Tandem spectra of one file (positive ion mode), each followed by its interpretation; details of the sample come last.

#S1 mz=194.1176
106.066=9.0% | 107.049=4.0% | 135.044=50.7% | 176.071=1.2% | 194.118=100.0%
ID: The ion is C11H16NO2+. (p = 0.99). Observed at 7.1 min.
Annotated peaks: 106.066: C7H8N+ (C4H8O2 lost) | 107.049: C7H7O+ (C4H9NO lost) | 135.044: C8H7O2+ (C3H9N lost) | 194.118: precursor
Ranked candidates for C11H16NO2 [M]+: (4-carboxyphenyl)methyl-trimethylazanium, C[N+](C)(C)Cc1ccc(C(=O)O)cc1, p=15% | C[N+](C)(C)CC(=O)c1ccc(O)cc1 (in silico), p=7% | other, p=78%

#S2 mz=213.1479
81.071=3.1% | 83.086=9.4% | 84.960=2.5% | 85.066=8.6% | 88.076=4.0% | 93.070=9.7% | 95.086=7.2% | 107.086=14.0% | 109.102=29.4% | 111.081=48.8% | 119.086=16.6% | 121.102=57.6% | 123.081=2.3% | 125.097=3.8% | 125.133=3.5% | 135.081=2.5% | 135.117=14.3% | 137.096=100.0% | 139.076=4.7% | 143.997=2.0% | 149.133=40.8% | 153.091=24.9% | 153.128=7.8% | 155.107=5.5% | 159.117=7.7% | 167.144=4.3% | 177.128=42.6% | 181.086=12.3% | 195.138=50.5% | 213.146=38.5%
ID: Likely formula C12H20O3 ([M+H]+, ion C12H21O3+). (p = 0.94). Observed at 6.7 min.
Annotated peaks: 83.086: C6H11+ | 85.066: C5H9O+ | 93.070: C7H9+ | 95.086: C7H11+ | 107.086: C8H11+ | 109.102: C8H13+ | 111.081: C7H11O+ | 119.086: C9H11+ (C3H10O3 lost) | 121.102: C9H13+ (C3H8O3 lost) | 135.117: C10H15+ (C2H6O3 lost) | 137.096: C9H13O+ (C3H8O2 lost) | 139.076: C8H11O2+ (C4H10O lost) | 149.133: C11H17+ (CH2O2 + H2O lost) | 153.091: C9H13O2+ (C3H8O lost) | 153.128: C10H17O+ (C2H4O2 lost) | 155.107: C9H15O2+ (C3H6O lost) | 159.117: C12H15+ (3 H2O lost) | 167.144: C11H19O+ (CH2O2 lost) | 177.128: C12H17O+ (2 H2O lost) | 195.138: C12H19O2+ (H2O lost)

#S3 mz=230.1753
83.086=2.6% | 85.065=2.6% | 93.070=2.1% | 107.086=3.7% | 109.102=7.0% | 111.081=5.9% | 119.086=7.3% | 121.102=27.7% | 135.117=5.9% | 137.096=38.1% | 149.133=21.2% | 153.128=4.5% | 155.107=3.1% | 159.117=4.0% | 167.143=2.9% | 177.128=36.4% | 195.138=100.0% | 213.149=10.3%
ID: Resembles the [M+NH4]+ spectrum of 2-((1S)-1-Hydroxypentyl)-4-methoxy-2,3-dihydropyran-6-one (CCCCC(O)C1CC(OC)=CC(=O)O1, m/z 232.1543); the precursor differs by +CH2 -O. Formula C12H20O3, [M+NH4]+. The link is tentative. Observed at 6.8 min.
Annotated peaks: 83.086: C6H11+ | 85.065: C5H9O+ | 93.070: C7H9+ | 107.086: C8H11+ | 109.102: C8H13+ | 111.081: C7H11O+ | 119.086: C9H11+ | 121.102: C9H13+ | 135.117: C10H15+ (C2H9NO3 lost) | 137.096: C9H13O+ (C3H11NO2 lost) | 149.133: C11H17+ (CH7NO3 lost) | 153.128: C10H17O+ (C2H7NO2 lost) | 155.107: C9H15O2+ (C3H9NO lost) | 167.143: C11H19O+ (CH5NO2 lost) | 177.128: C12H17O+ (2 H2O + NH3 lost) | 195.138: C12H19O2+ (H2O + NH3 lost) | 213.149: C12H21O3+ (NH3 lost)

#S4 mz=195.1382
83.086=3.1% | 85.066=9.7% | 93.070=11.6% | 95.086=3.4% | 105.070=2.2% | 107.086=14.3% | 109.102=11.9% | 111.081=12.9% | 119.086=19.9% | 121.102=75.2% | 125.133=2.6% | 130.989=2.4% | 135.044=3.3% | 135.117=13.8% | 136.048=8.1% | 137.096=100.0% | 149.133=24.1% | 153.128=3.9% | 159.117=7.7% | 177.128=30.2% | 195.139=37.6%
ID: The ion is C12H19O2+. (p = 1.00). Observed at 6.7 min.
Annotated peaks: 85.066: C5H9O+ | 93.070: C7H9+ | 107.086: C8H11+ (C4H8O2 lost) | 109.102: C8H13+ (C4H6O2 lost) | 111.081: C7H11O+ (C5H8O lost) | 119.086: C9H11+ (C3H8O2 lost) | 121.102: C9H13+ (C3H6O2 lost) | 135.117: C10H15+ (C2H4O2 lost) | 137.096: C9H13O+ (C3H6O lost) | 149.133: C11H17+ (CH2O2 lost) | 159.117: C12H15+ (2 H2O lost) | 177.128: C12H17O+ (H2O lost) | 195.139: precursor

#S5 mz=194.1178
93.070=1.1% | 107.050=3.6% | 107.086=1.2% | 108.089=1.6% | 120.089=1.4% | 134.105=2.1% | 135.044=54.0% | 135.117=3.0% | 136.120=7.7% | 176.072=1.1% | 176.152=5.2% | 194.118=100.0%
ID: The ion is C11H16NO2+. (p = 1.00). Observed at 6.9 min.
Annotated peaks: 107.050: C7H7O+ (C4H9NO lost) | 135.044: C8H7O2+ (C3H9N lost) | 135.117: C10H15+ (CHNO2 lost) | 194.118: precursor

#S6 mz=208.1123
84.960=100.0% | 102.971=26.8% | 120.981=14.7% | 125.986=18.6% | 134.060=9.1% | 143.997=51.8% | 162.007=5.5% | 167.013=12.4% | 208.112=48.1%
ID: Unknown. Observed at 6.9 min.

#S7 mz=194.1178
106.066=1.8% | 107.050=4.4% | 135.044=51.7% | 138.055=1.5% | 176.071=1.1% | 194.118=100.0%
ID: The ion is C11H16NO2+. (p = 0.99). Observed at 6.7 min.
Annotated peaks: 107.050: C7H7O+ (C4H9NO lost) | 135.044: C8H7O2+ (C3H9N lost) | 194.118: precursor

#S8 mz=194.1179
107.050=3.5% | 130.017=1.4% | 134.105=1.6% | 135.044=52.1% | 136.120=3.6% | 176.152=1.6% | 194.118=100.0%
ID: The ion is C11H16NO2+. (p = 0.99). Observed at 7.0 min.
Annotated peaks: 107.050: C7H7O+ (C4H9NO lost) | 135.044: C8H7O2+ (C3H9N lost) | 194.118: precursor

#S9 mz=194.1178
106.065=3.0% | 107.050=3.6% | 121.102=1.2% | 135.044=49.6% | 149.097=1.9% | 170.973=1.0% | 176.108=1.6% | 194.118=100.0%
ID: The ion is C11H16NO2+. (p = 0.99). Observed at 6.6 min.
Annotated peaks: 106.065: C7H8N+ (C4H8O2 lost) | 107.050: C7H7O+ (C4H9NO lost) | 135.044: C8H7O2+ (C3H9N lost) | 194.118: precursor

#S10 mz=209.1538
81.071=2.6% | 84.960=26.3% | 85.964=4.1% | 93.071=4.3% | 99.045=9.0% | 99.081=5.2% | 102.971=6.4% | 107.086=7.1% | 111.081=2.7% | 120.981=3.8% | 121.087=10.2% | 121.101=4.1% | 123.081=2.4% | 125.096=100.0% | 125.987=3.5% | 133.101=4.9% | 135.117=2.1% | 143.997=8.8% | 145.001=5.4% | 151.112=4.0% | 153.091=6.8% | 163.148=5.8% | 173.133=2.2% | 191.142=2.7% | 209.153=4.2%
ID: The ion is C13H21O2+. (p = 1.00). Observed at 7.1 min.
Annotated peaks: 93.071: C7H9+ | 99.045: C5H7O2+ | 99.081: C6H11O+ | 107.086: C8H11+ | 121.101: C9H13+ (C4H8O2 lost) | 125.096: C8H13O+ (C5H8O lost) | 133.101: C10H13+ (C3H8O2 lost) | 153.091: C9H13O2+ (C4H8 lost) | 163.148: C12H19+ (CH2O2 lost) | 209.153: precursor

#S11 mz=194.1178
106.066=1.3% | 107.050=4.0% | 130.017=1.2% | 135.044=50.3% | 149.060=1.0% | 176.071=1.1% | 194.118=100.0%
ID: The ion is C11H16NO2+. (p = 0.99). Observed at 6.8 min.
Annotated peaks: 107.050: C7H7O+ (C4H9NO lost) | 135.044: C8H7O2+ (C3H9N lost) | 194.118: precursor

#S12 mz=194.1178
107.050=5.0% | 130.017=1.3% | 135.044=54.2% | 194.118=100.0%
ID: The ion is C11H16NO2+. (p = 0.99). Observed at 6.9 min.
Annotated peaks: 107.050: C7H7O+ (C4H9NO lost) | 135.044: C8H7O2+ (C3H9N lost) | 194.118: precursor

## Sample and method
Source given for the study: environmental samples
Mass spectrometer: Q Exactive
Method: acidic mobile phase
Material: seawater dissolved organic matter
Setting: surface seawater, pier
Data set: 2D-DOM I
Tags: DOM, Metabolomics, Non-targted Metabolomics
